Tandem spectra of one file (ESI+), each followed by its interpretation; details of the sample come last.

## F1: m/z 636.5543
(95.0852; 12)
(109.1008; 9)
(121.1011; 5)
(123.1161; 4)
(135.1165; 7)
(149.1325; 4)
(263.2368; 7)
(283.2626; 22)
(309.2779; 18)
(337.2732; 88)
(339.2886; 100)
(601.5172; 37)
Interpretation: Fragments are those of a diacylglycerol. Mass fits DG 18:1_18:2, C39H70O5, as [M+NH4]+. Retention time: 1349 s.
Peak assignments: 601.5172: C39H69O4+ loss of H2O + NH3 | 339.2886: C21H39O3+ | 337.2732: C21H37O3+ | 309.2779: C20H37O2+ | 283.2626: C18H35O2+ | 263.2368: C18H31O+ | 149.1325: C11H17+ | 135.1165: C10H15+ | 123.1161: C9H15+ | 121.1011: C9H13+ | 109.1008: C8H13+ | 95.0852: C7H11+

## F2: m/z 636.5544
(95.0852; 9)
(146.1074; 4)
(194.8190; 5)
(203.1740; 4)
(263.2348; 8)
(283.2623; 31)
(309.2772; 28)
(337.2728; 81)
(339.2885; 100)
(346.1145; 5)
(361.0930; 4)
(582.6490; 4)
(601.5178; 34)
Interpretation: Level 3: DG 18:1_18:2 | C39H70O5 | [M+NH4]+. Chain lengths come from the fragments; sn-positions and double-bond positions are open. Retention time: 1359 s.
Peak assignments: 601.5178: C39H69O4+ loss of H2O + NH3 | 339.2885: C21H39O3+ | 337.2728: C21H37O3+ | 309.2772: C20H37O2+ | 283.2623: C18H35O2+ | 95.0852: C7H11+

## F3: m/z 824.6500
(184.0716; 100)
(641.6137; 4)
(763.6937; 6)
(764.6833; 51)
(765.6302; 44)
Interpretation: ether phosphatidylcholine; PC O-40:4; C48H90NO7P; [M+H]+. Only the total of carbons and double bonds is known. Retention time: 1361 s.

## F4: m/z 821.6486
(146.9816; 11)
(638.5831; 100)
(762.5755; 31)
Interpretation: Ion C46H91N2NaO6P+, likely [M+Na]+ of C46H91N2O6P; structure open. Class: Sphingolipids. Retention time: 1363 s.
Peak assignments: 762.5755: C43H82NNaO6P+ loss of C3H9N | 638.5831: C41H77NNaO2+ | 146.9816: C2H5NaO4P+

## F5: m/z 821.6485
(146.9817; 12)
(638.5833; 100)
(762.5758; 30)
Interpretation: Ion C46H91N2NaO6P+, likely [M+Na]+ of C46H91N2O6P; structure open. Class: Sphingolipids. Retention time: 1382 s.
Peak assignments: 762.5758: C43H82NNaO6P+ loss of C3H9N | 638.5833: C41H77NNaO2+ | 146.9817: C2H5NaO4P+

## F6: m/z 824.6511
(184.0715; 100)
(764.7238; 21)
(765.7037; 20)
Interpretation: ether phosphatidylcholine; PC O-40:4; C48H90NO7P; [M+H]+. Retention time: 1387 s.

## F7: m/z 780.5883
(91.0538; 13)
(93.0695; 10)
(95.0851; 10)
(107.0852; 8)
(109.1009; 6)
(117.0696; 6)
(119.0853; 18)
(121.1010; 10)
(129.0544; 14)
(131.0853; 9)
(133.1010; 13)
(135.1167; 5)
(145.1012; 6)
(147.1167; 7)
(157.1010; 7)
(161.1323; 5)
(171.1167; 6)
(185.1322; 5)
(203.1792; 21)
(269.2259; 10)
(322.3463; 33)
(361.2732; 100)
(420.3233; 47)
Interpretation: Composition C45H83NO7P+; not identified further. Class: Glycerophospholipids. Retention time: 1387 s.
Peak assignments: 420.3233: C22H47NO4P+ | 361.2732: C23H37O3+ | 322.3463: C22H44N+ | 269.2259: C20H29+ | 203.1792: C15H23+ | 185.1322: C14H17+ | 171.1167: C13H15+ | 161.1323: C12H17+ | 157.1010: C12H13+ | 147.1167: C11H15+ | 145.1012: C11H13+ | 135.1167: C10H15+ | 133.1010: C10H13+ | 131.0853: C10H11+ | 129.0544: C6H9O3+ | 121.1010: C9H13+ | 119.0853: C9H11+ | 117.0696: C9H9+ | 109.1009: C8H13+ | 107.0852: C8H11+ | 95.0851: C7H11+ | 93.0695: C7H9+ | 91.0538: C7H7+

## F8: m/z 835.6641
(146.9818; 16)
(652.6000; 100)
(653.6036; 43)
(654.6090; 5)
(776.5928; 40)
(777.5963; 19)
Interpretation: Lipid SM 42:2;O2 (C47H93N2O6P, [M+Na]+); chains and positions are not fixed. Retention time: 1389 s.
Peak assignments: 776.5928: C44H84NNaO6P+ loss of C3H9N | 146.9818: C2H5NaO4P+

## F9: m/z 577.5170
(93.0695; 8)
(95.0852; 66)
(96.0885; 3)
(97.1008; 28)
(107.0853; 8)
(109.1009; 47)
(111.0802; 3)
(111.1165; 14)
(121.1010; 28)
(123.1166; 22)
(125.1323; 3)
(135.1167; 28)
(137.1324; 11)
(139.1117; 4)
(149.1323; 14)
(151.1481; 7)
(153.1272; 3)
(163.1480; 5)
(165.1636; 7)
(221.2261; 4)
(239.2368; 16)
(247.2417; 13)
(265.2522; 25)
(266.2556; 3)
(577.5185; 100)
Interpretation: Composition C37H69O4+; not identified further. Class: Glycerolipids. Retention time: 1399 s.
Peak assignments: 577.5185: C37H69O4+ (precursor) | 265.2522: C18H33O+ | 247.2417: C18H31+ | 239.2368: C16H31O+ | 221.2261: C16H29+ | 165.1636: C12H21+ | 163.1480: C12H19+ | 153.1272: C10H17O+ | 151.1481: C11H19+ | 149.1323: C11H17+ | 139.1117: C9H15O+ | 137.1324: C10H17+ | 135.1167: C10H15+ | 125.1323: C9H17+ | 123.1166: C9H15+ | 121.1010: C9H13+ | 111.1165: C8H15+ | 111.0802: C7H11O+ | 109.1009: C8H13+ | 107.0853: C8H11+ | 97.1008: C7H13+ | 95.0852: C7H11+ | 93.0695: C7H9+

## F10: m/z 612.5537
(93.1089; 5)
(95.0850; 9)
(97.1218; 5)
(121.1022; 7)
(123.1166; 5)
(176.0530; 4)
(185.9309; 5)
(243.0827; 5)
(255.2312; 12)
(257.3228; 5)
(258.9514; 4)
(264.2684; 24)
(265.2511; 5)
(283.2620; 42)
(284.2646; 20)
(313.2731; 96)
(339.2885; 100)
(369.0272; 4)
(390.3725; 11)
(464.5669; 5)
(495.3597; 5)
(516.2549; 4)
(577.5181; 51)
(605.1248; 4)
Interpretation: Composition C37H74NO5+; not identified further. Class: Glycerolipids. Retention time: 1400 s.
Peak assignments: 577.5181: C37H69O4+ loss of H2O + NH3 | 339.2885: C21H39O3+ | 313.2731: C19H37O3+ | 283.2620: C18H35O2+ | 265.2511: C18H33O+ | 264.2684: C18H34N+ | 255.2312: C16H31O2+ | 123.1166: C9H15+ | 95.0850: C7H11+

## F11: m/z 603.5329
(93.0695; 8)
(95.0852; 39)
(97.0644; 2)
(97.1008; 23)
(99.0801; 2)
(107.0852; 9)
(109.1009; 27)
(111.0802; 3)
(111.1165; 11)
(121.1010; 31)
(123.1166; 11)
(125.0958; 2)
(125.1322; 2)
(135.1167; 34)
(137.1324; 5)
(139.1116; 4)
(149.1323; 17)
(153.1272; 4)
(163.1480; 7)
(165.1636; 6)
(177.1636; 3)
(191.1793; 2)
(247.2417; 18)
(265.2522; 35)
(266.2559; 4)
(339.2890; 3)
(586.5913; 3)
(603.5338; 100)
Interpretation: Composition C39H71O4+; not identified further. Class: Glycerolipids. Retention time: 1403 s.
Peak assignments: 603.5338: C39H71O4+ (precursor) | 339.2890: C21H39O3+ | 265.2522: C18H33O+ | 247.2417: C18H31+ | 191.1793: C14H23+ | 177.1636: C13H21+ | 165.1636: C12H21+ | 163.1480: C12H19+ | 153.1272: C10H17O+ | 149.1323: C11H17+ | 139.1116: C9H15O+ | 137.1324: C10H17+ | 135.1167: C10H15+ | 125.1322: C9H17+ | 125.0958: C8H13O+ | 123.1166: C9H15+ | 121.1010: C9H13+ | 111.1165: C8H15+ | 111.0802: C7H11O+ | 109.1009: C8H13+ | 107.0852: C8H11+ | 99.0801: C6H11O+ | 97.1008: C7H13+ | 97.0644: C6H9O+ | 95.0852: C7H11+ | 93.0695: C7H9+

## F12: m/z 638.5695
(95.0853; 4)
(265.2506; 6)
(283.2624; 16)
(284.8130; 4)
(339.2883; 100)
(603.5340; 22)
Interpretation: Level 3: DG 18:1_18:1 | C39H72O5 | [M+NH4]+. Double-bond positions are not determined. Retention time: 1404 s.
Peak assignments: 603.5340: C39H71O4+ loss of H2O + NH3 | 339.2883: C21H39O3+ | 283.2624: C18H35O2+ | 95.0853: C7H11+

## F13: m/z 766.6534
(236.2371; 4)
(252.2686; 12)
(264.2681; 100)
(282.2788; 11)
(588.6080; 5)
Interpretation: Ion C46H88NO7+, likely [M+H-H2O]+ of C46H89NO8; structure open. Class: Sphingolipids. Retention time: 1414 s.
Peak assignments: 588.6080: C40H78NO+ | 282.2788: C18H36NO+ | 264.2681: C18H34N+ | 252.2686: C17H34N+ | 236.2371: C16H30N+

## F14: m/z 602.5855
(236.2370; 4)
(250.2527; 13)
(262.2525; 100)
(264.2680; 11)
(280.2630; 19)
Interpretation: Composition C40H76NO2+; not identified further. Class: Fatty Acyls. Retention time: 1425 s.
Peak assignments: 280.2630: C18H34NO+ | 264.2680: C18H34N+ | 262.2525: C18H32N+ | 250.2527: C17H32N+ | 236.2370: C16H30N+

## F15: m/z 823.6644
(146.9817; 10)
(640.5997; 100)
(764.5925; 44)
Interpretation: Ion C46H93N2NaO6P+, likely [M+Na]+ of C46H93N2O6P; structure open. Class: Sphingolipids. Retention time: 1436 s.
Peak assignments: 764.5925: C43H84NNaO6P+ loss of C3H9N | 146.9817: C2H5NaO4P+

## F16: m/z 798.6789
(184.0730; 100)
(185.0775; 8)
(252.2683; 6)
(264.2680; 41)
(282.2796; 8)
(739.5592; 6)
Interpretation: Lipid: HexCer 18:1;O2/23:0 (C47H91NO8, [M+H]+). Double-bond positions are not determined. Retention time: 1442 s.
Peak assignments: 282.2796: C18H36NO+ | 264.2680: C18H34N+ | 252.2683: C17H34N+

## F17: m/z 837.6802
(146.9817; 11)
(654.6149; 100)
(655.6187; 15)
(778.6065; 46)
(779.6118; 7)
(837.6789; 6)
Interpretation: Ion C47H95N2NaO6P+, likely [M+Na]+ of C47H95N2O6P; structure open. Class: Sphingolipids. Retention time: 1449 s.
Peak assignments: 837.6789: C47H95N2NaO6P+ (precursor) | 778.6065: C44H86NNaO6P+ loss of C3H9N | 146.9817: C2H5NaO4P+

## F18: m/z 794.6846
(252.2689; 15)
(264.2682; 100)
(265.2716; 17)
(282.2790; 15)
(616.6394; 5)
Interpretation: Ion C48H92NO7+, likely [M+H-H2O]+ of C48H93NO8; structure open. Class: Sphingolipids. Retention time: 1466 s.
Peak assignments: 616.6394: C42H82NO+ | 282.2790: C18H36NO+ | 264.2682: C18H34N+ | 252.2689: C17H34N+

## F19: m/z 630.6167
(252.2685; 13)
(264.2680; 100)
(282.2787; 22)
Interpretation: ceramide; Cer 18:1;O2/24:1; C42H81NO3; [M+H-H2O]+. Double-bond positions are not determined. Retention time: 1468 s.
Peak assignments: 282.2787: C18H36NO+ | 264.2680: C18H34N+ | 252.2685: C17H34N+

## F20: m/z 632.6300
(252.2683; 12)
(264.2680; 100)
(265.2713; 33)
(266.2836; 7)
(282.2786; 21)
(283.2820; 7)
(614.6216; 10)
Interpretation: Level 3: Cer 18:1;O2/24:0 | C42H83NO3 | [M+H-H2O]+. Retention time: 1470 s.
Peak assignments: 614.6216: C42H80NO+ loss of H2O | 282.2786: C18H36NO+ | 266.2836: C18H36N+ | 264.2680: C18H34N+ | 252.2683: C17H34N+

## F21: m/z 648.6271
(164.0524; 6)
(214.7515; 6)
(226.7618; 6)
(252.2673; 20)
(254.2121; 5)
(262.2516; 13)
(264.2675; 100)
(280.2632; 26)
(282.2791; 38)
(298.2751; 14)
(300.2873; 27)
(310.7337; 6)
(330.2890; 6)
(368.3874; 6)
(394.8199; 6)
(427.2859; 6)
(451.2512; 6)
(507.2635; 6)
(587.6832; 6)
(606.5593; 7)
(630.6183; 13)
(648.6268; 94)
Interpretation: Lipid: Cer 18:1;O2/24:1 (C42H81NO3, [M+H]+). Retention time: 1472 s.
Peak assignments: 648.6268: C42H82NO3+ (precursor) | 630.6183: C42H80NO2+ loss of H2O | 368.3874: C24H50NO+ | 282.2791: C18H36NO+ | 280.2632: C18H34NO+ | 264.2675: C18H34N+ | 262.2516: C18H32N+ | 252.2673: C17H34N+

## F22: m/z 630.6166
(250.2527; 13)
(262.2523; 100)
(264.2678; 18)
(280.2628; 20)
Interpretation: Composition C42H80NO2+; not identified further. Class: Fatty Acyls. Retention time: 1478 s.
Peak assignments: 280.2628: C18H34NO+ | 264.2678: C18H34N+ | 262.2523: C18H32N+ | 250.2527: C17H32N+

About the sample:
MS platform: LTQ Velos ETD
Run type: pooled QC
Method: LC-MS/MS lipidomics, positive mode
Project: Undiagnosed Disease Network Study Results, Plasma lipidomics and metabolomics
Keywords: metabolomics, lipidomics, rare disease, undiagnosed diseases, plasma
